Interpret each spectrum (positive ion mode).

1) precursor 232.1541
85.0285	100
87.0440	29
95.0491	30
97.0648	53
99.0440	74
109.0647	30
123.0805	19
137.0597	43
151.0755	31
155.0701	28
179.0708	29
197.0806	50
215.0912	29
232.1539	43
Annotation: acylcarnitine; CAR 4:0; C11H21NO4; [M+H]+. Observed at 0.8 min.

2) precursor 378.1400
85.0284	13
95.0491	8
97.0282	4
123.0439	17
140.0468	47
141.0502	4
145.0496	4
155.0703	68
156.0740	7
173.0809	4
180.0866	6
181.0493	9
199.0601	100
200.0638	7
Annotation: [M+NH4]+ of C15H20O10: Glucosyringic acid, COc1cc(C(=O)O)cc(OC)c1OC1OC(CO)C(O)C(O)C1O, or an isomer much like it. Likely class: Tannins. Observed at 0.8 min.
Chance of each structure for C15H20O10 [M+NH4]+: Glucosyringic acid, COc1cc(C(=O)O)cc(OC)c1OC1OC(CO)C(O)C(O)C1O 0.40; Benzoic acid + 1O, 2MeO, O-Hex, COc1cc(C(=O)OC2OC(CO)C(O)C(O)C2O)cc(OC)c1O 0.12; other 0.48

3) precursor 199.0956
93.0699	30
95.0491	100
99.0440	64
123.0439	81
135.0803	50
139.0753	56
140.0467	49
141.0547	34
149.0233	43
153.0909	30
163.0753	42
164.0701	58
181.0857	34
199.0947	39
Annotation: Ion C10H15O4+, likely [M+H]+ of C10H14O4; structure open. Observed at 0.8 min.

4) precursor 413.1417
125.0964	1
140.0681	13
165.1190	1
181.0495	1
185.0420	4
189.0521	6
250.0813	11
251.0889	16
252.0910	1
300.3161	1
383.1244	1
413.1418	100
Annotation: Ion C17H26NaO10+, likely [M+Na]+ of C17H26O10; structure open. Observed at 0.8 min.
Chance of each structure for C17H26O10 [M+Na]+: COc1cc(CC(O)CO)cc(OC)c1OC1OC(CO)C(O)C(O)C1O 0.48; other 0.52

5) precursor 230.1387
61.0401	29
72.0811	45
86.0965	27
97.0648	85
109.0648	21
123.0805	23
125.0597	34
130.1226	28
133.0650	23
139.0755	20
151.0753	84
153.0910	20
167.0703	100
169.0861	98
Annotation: Ion formula C11H20NO4+; adduct and structure open. Observed at 0.8 min.

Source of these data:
Source: Homo sapiens
MS platform: Q Exactive
Study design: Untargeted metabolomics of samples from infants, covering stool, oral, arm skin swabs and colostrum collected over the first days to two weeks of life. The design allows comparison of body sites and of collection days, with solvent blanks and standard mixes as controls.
Sample: time: day 6; method: C18 reverse phase, positive ESI, Q Exactive; extract: ethanol-water (9:1); material: oral cavity swab
